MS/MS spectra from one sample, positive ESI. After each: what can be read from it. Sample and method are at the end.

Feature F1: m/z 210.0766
79.055 | 5 C6H7+; 81.070 | 5 C6H9+; 84.960 | 12; 105.034 | 16 C7H5O+; 123.044 | 6 C7H7O2+ loss of C3H5NO2; 125.060 | 8 C7H9O2+ loss of C3H3NO2; 131.049 | 13 C9H7O+ loss of CH5NO3; 133.102 | 5; 135.044 | 100 C8H7O2+ loss of C2H5NO2; 149.060 | 25 C9H9O2+ loss of CH3NO2; 149.096 | 5; 151.076 | 6 C9H11O2+ loss of CHNO2; 163.112 | 5; 164.107 | 7; 165.091 | 5; 186.965 | 7; 191.106 | 6; 193.086 | 5
Result: Ion formula C10H12NO4+; adduct and structure open. (p = 0.97). Retention time: 1.7 min.

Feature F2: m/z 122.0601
56.965 | 27; 70.013 | 14; 79.018 | 100 C5H3O+ loss of C2H5N; 79.054 | 59 C6H7+ loss of HNCO; 80.058 | 2; 88.023 | 61; 95.049 | 13 C6H7O+ loss of HCN; 97.008 | 2; 97.029 | 2; 105.034 | 81 C7H5O+ loss of NH3; 106.037 | 4; 122.060 | 74 precursor
Result: Ion formula C7H8NO+; adduct and structure open. Likely class: Benzene and substituted derivatives. (p = 1.00). Retention time: 0.7 min.

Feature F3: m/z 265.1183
83.061 | 4 C4H7N2+; 84.045 | 20 C4H6NO+; 91.054 | 15 C7H7+ benzyl/tropylium; 101.071 | 3 C4H9N2O+; 129.066 | 11 C5H9N2O2+; 130.050 | 100 C5H8NO3+ from *C(CCC(N)=O)C(=O)O; 131.053 | 2; 136.076 | 14 C8H10NO+ from *NC(=O)Cc1ccccc1; 147.077 | 11 C5H11N2O3+ from *NC(CCC(N)=O)C(=O)O; 151.076 | 4; 198.051 | 4; 248.091 | 2 C13H14NO4+ loss of NH3
Result: Phenylacetylglutamine, C13H16N2O4, [M+H]+, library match (level 2). SMILES NC(=O)CCC(NC(=O)Cc1ccccc1)C(=O)O. Belongs to Carboxylic acids and derivatives. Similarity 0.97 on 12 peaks. Retention time: 0.8 min.

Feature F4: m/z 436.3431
57.071 | 10 C4H9+; 71.086 | 15 C5H11+; 113.114 | 7; 140.069 | 9; 149.023 | 100 C8H5O3+; 167.034 | 10 C8H7O4+; 287.293 | 7; 385.311 | 8; 431.500 | 9
Result: C26H46NO4+; most likely C26H42O4 as [M+NH4]+. No structure assigned. Likely class: Benzene and substituted derivatives. (p = 0.90). Retention time: 1.7 min.
Possible structures for C26H42O4 [M+NH4]+ (probability): Dinonyl phthalate, CCCCCCCCCOC(=O)c1ccccc1C(=O)OCCCCCCCCC (11%); Octyl decyl phthalate, CCCCCCCCCCOC(=O)c1ccccc1C(=O)OCCCCCCCC (5%); 1-O-heptyl 2-O-undecyl benzene-1,2-dicarboxylate, CCCCCCCCCCCOC(=O)c1ccccc1C(=O)OCCCCCCC (4%); bis(2-ethylheptyl) benzene-1,2-dicarboxylate, CCCCCC(CC)COC(=O)c1ccccc1C(=O)OCC(CC)CCCCC (3%); none of these (77%)

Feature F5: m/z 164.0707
91.054 | 6 C7H7+ loss of C2H3NO2; 95.049 | 6 C6H7O+ loss of C3H3NO; 105.034 | 7 C7H5O+ loss of C2H5NO; 105.070 | 3 C8H9+ loss of CHNO2; 106.037 | 11; 119.049 | 8 C8H7O+ loss of CH3NO; 119.086 | 3; 122.027 | 5; 123.044 | 9 C7H7O2+ loss of C2H3N; 132.044 | 3 C8H6NO+ loss of CH4O; 135.081 | 3; 136.076 | 8 C8H10NO+ loss of CO; 137.060 | 4 C8H9O2+ loss of HCN; 146.024 | 4; 146.060 | 9 C9H8NO+ loss of H2O; 147.044 | 20 C9H7O2+ loss of NH3; 149.048 | 3; 164.071 | 100 precursor
Result: Ion formula C9H10NO2+; adduct and structure open. (p = 1.00). Retention time: 0.4 min.

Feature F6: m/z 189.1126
55.055 | 30 C4H7+; 56.965 | 22; 72.081 | 16; 83.086 | 44 C6H11+; 84.960 | 20; 88.953 | 33; 97.101 | 100 C7H13+ loss of C2H4O4; 100.076 | 23; 107.086 | 29 C8H11+ loss of CH6O4; 121.966 | 17; 125.096 | 96 C8H13O+ loss of CH2O2 + H2O; 129.055 | 36 C6H9O3+ loss of C3H8O; 129.070 | 15; 130.065 | 68; 137.060 | 17 C8H9O2+ loss of CH8O2; 165.982 | 16; 166.982 | 19; 189.112 | 27 precursor
Result: C9H17O4+; most likely C9H16O4 as [M+H]+. No structure assigned. (p = 0.98). Retention time: 1.6 min.
Possible structures for C9H16O4 [M+H]+ (probability): Azelaic acid, O=C(O)CCCCCCCC(=O)O (30%); none of these (70%)

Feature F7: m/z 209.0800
91.054 | 6 C7H7+; 95.049 | 7 C6H7O+; 105.034 | 44 C7H5O+; 107.086 | 8 C8H11+; 121.101 | 7 C9H13+ loss of C2O4; 123.044 | 26 C7H7O2+ loss of C4H6O2; 131.049 | 43 C9H7O+ loss of C2H6O3; 134.060 | 23; 135.044 | 67 C8H7O2+ loss of C3H6O2; 145.102 | 7; 147.044 | 10 C9H7O2+ loss of C2H6O2; 149.060 | 100 C9H9O2+ loss of C2H4O2; 149.096 | 7; 162.055 | 8; 163.112 | 7; 181.098 | 6; 191.069 | 6; 191.106 | 7
Result: Ion formula C11H13O4+; adduct and structure open. (p = 0.92). Retention time: 0.4 min.

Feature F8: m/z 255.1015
84.960 | 2; 95.049 | 2; 105.034 | 64 C7H5O+ benzoyl; 131.049 | 3 C9H7O+; 177.055 | 11 C10H9O3+ from *C(=O)c1cccc(C(C)C(=O)O)c1; 194.073 | 6; 209.096 | 100 C15H13O+ loss of CH2O2; 210.100 | 7; 232.929 | 3; 250.938 | 2; 255.101 | 15 precursor
Result: [M+H]+, C16H14O3, CC(C(=O)O)c1cccc(C(=O)c2ccccc2)c1, Ketoprofen [level 2]. Belongs to Benzenoids / Benzene and substituted derivatives. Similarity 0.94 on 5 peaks. Retention time: 1.1 min.

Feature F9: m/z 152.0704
79.055 | 25 C6H7+ loss of C2H3NO2; 81.070 | 21 C6H9+ loss of C2HNO2; 84.960 | 20; 93.070 | 40 C7H9+ loss of CHNO2; 95.086 | 21; 107.049 | 50 C7H7O+ loss of CH3NO; 107.086 | 28; 109.065 | 32 C7H9O+ loss of HNCO; 110.060 | 100 C6H8NO+ loss of C2H2O; 111.044 | 34 C6H7O2+ loss of C2H3N; 111.968 | 40; 123.081 | 41; 125.060 | 27 C7H9O2+ loss of HCN; 128.019 | 23; 129.979 | 24; 134.060 | 32 C8H8NO+ loss of H2O; 135.044 | 26 C8H7O2+ loss of NH3; 152.070 | 92 precursor
Result: Ion formula C8H10NO2+; adduct and structure open. (p = 1.00). Retention time: 1.4 min.

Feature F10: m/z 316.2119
62.061 | 6 C2H8NO+; 81.070 | 6 C6H9+; 84.081 | 3; 102.091 | 100 C5H12NO+; 103.095 | 3; 115.039 | 5 C5H7O3+; 123.117 | 26 C9H15+; 128.107 | 5 C7H14NO+; 316.212 | 43 precursor
Result: C16H30NO5+; most likely C16H29NO5 as [M+H]+. No structure assigned. Likely class: Fatty Acyls. (p = 0.91). Retention time: 1.7 min.
Possible structures for C16H29NO5 [M+H]+ (probability): COC(=O)CCC(=O)OCCN1C(C)(C)CC(O)CC1(C)C (11%); CC1(C)CC(OC(=O)CCCC(=O)O)CC(C)(C)N1CCO (in silico) (3%); COC(=O)CCC(=O)OC1CC(C)(C)N(CCO)C(C)(C)C1 (in silico) (3%); none of these (83%)

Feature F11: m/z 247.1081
83.060 | 4 C4H7N2+; 84.045 | 49 C4H6NO+; 91.054 | 100 C7H7+ benzyl/tropylium; 92.057 | 2; 101.071 | 2 C4H9N2O+; 102.055 | 8; 129.066 | 71 C5H9N2O2+ from *NC1CCC(=O)NC1=O; 130.050 | 7; 130.064 | 3; 136.076 | 28 C8H10NO+ from *NC(=O)Cc1ccccc1; 247.107 | 3 precursor
Result: [M+H]+, C13H14N2O3, C1CC(NC(=O)Cc2ccccc2)C(=O)NC1=O, Antineoplaston A10 [level 2]. Class: Carboxylic acids and derivatives. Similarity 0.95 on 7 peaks. Retention time: 0.7 min.

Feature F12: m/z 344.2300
87.044 | 2; 89.060 | 100 C4H9O2+ from *CCOCCO; 133.086 | 67 C6H13O3+ from *CCOCCOCCO; 177.112 | 15 C8H17O4+ from *CCOCCOCCOCCO; 239.149 | 3; 283.175 | 2; 327.202 | 28 C14H31O8+ loss of NH3
Result: C14H30O8, seen as [M+NH4]+; assigned to heptaethylene glycol, OCCOCCOCCOCCOCCOCCOCCO. Likely class: Organooxygen compounds. (p = 0.96). Retention time: 1.9 min.
Possible structures for C14H30O8 [M+NH4]+ (probability): heptaethylene glycol, OCCOCCOCCOCCOCCOCCOCCO (96%); none of these (4%)

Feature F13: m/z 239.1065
69.070 | 7 C5H9+; 89.060 | 18; 93.070 | 7 C7H9+; 95.086 | 10; 109.101 | 10; 119.086 | 7 C9H11+; 133.086 | 10; 133.101 | 7; 134.097 | 11; 165.070 | 13 C13H9+ loss of C3H6O2; 166.078 | 11 C13H10+•; 178.078 | 19 C14H10+•; 179.107 | 7; 193.101 | 100 C15H13+ loss of CH2O2; 193.122 | 11; 221.117 | 8; 221.154 | 7; 239.107 | 64 precursor
Result: Ion formula C16H15O2+; adduct and structure open. (p = 1.00). Retention time: 0.8 min.

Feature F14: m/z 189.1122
55.055 | 36 C4H7+; 79.055 | 13 C6H7+; 81.070 | 17 C6H9+; 83.086 | 31 C6H11+; 84.960 | 21; 88.953 | 14; 97.101 | 100 C7H13+ loss of C2H4O4; 100.076 | 22; 107.086 | 24 C8H11+ loss of CH6O4; 121.966 | 17; 125.096 | 94 C8H13O+ loss of CH2O2 + H2O; 129.055 | 34 C6H9O3+ loss of C3H8O; 130.065 | 86; 131.049 | 20; 144.102 | 17; 148.039 | 19; 165.982 | 12; 189.112 | 13 precursor
Result: C9H17O4+; most likely C9H16O4 as [M+H]+. No structure assigned. (p = 0.98). Retention time: 0.7 min.
Possible structures for C9H16O4 [M+H]+ (probability): Azelaic acid, O=C(O)CCCCCCCC(=O)O (30%); none of these (70%)

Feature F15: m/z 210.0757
81.070 | 5 C6H9+; 84.960 | 7; 93.070 | 6 C7H9+; 95.049 | 6 C6H7O+; 99.044 | 5 C5H7O2+; 105.034 | 17 C7H5O+; 105.070 | 7 C8H9+; 119.086 | 5 C9H11+ loss of CHNO4; 123.044 | 7 C7H7O2+ loss of C3H5NO2; 125.060 | 6 C7H9O2+ loss of C3H3NO2; 131.049 | 11 C9H7O+ loss of CH5NO3; 135.044 | 100 C8H7O2+ loss of C2H5NO2; 149.060 | 28 C9H9O2+ loss of CH3NO2; 150.064 | 7; 151.076 | 9 C9H11O2+ loss of CHNO2; 164.107 | 7; 165.091 | 6; 186.965 | 10
Result: Ion formula C10H12NO4+; adduct and structure open. (p = 0.97). Retention time: 1.0 min.

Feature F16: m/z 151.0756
56.965 | 32; 81.070 | 28 C6H9+ loss of C3H2O2; 91.054 | 27 C7H7+ loss of C2H4O2; 95.049 | 31 C6H7O+ loss of C3H4O; 95.086 | 30 C7H11+ loss of C2O2; 99.003 | 27; 100.024 | 36; 105.003 | 22; 105.034 | 100 C7H5O+ loss of C2H6O; 105.070 | 42 C8H9+ loss of CH2O2; 109.065 | 51 C7H9O+ loss of C2H2O; 110.060 | 67; 122.019 | 60; 123.080 | 98 C8H11O+ loss of CO; 128.019 | 63; 132.044 | 28; 134.060 | 28; 151.076 | 50 precursor
Result: Ion formula C9H11O2+; adduct and structure open. May be an in-source fragment. (p = 1.00). Retention time: 0.9 min.

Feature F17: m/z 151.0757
56.965 | 29; 81.070 | 35 C6H9+ loss of C3H2O2; 91.054 | 49 C7H7+ loss of C2H4O2; 95.049 | 28 C6H7O+ loss of C3H4O; 95.086 | 28 C7H11+ loss of C2O2; 99.003 | 26; 100.024 | 43; 105.004 | 25; 105.034 | 97 C7H5O+ loss of C2H6O; 105.070 | 43 C8H9+ loss of CH2O2; 109.065 | 41 C7H9O+ loss of C2H2O; 110.060 | 67; 122.019 | 63; 123.081 | 100 C8H11O+ loss of CO; 128.019 | 87; 132.044 | 24; 133.029 | 20; 151.075 | 53 precursor
Result: Ion formula C9H11O2+; adduct and structure open. May be an in-source fragment. (p = 1.00). Retention time: 1.5 min.

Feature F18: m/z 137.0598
55.935 | 8; 67.055 | 5 C5H7+ loss of C3H2O2; 79.055 | 5 C6H7+ loss of C2H2O2; 81.070 | 15 C6H9+ loss of C2O2; 91.054 | 100 C7H7+ loss of CH2O2; 92.058 | 17; 93.070 | 6 C7H9+ loss of CO2; 95.049 | 5 C6H7O+ loss of C2H2O; 95.086 | 8; 105.034 | 4; 109.065 | 15 C7H9O+ loss of CO; 110.060 | 4; 114.971 | 13; 120.045 | 9; 121.028 | 4 C7H5O2+ loss of CH4; 122.036 | 6; 128.951 | 13; 137.060 | 48 precursor
Result: C8H9O2+; most likely C8H8O2 as [M+H]+. No structure assigned. (p = 0.79). Retention time: 0.9 min.
Possible structures for C8H8O2 [M+H]+ (probability): 4-ethylcyclohexa-3,5-diene-1,2-dione, CCC1=CC(=O)C(=O)C=C1 (5%); 3-ethylcyclohexa-3,5-diene-1,2-dione, CCC1=CC=CC(=O)C1=O (5%); 2,6-Dimethylbenzoquinone, CC1=CC(=O)C=C(C)C1=O (4%); none of these (86%)

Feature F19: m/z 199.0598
67.055 | 12 C5H7+; 69.070 | 26 C5H9+; 74.097 | 54; 81.070 | 19 C6H9+; 83.086 | 14 C6H11+; 93.070 | 20 C7H9+; 95.049 | 31 C6H7O+; 100.076 | 21; 107.086 | 18; 111.081 | 12 C7H11O+ loss of C2O4; 121.101 | 13; 123.044 | 17 C7H7O2+ loss of C2H4O3; 135.081 | 26; 140.047 | 100 C7H8O3+•; 153.055 | 13 C8H9O3+ loss of CH2O2; 153.091 | 21; 155.071 | 27 C8H11O3+ loss of CO2; 181.086 | 16
Result: C9H11O5+; most likely C9H10O5 as [M+H]+. No structure assigned. Likely class: Benzene and substituted derivatives. (p = 0.99). Retention time: 0.5 min.
Possible structures for C9H10O5 [M+H]+ (probability): Syringic acid, COc1cc(C(=O)O)cc(OC)c1O (12%); 3-Hydroxy-4,5-dimethoxybenzoic acid, COc1cc(C(=O)O)cc(O)c1OC (12%); none of these (76%)

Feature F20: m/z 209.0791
84.960 | 98; 91.054 | 15 C7H7+; 102.970 | 23; 105.034 | 37 C7H5O+; 120.981 | 14; 123.044 | 19 C7H7O2+ loss of C2H7NaO2; 125.987 | 14; 131.049 | 45 C9H7O+ loss of H7NaO3; 135.044 | 71 C8H7O2+ loss of CH7NaO2; 143.997 | 41; 145.101 | 11; 149.060 | 100 C9H9O2+ loss of H5NaO2; 149.096 | 14; 163.112 | 10; 167.070 | 13 C9H11O3+ loss of H3NaO; 191.070 | 12; 191.106 | 17; 209.077 | 14 precursor
Result: Ion formula C9H14NaO4+; adduct and structure open. This ion alone may not settle the call. (p = 0.95). Retention time: 1.1 min.

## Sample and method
Mass spectrometer: Q Exactive
Sample: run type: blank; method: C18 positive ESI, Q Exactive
Dataset: Amerindians UrbanizationGradient
Keywords: feces, urine, skin, urban
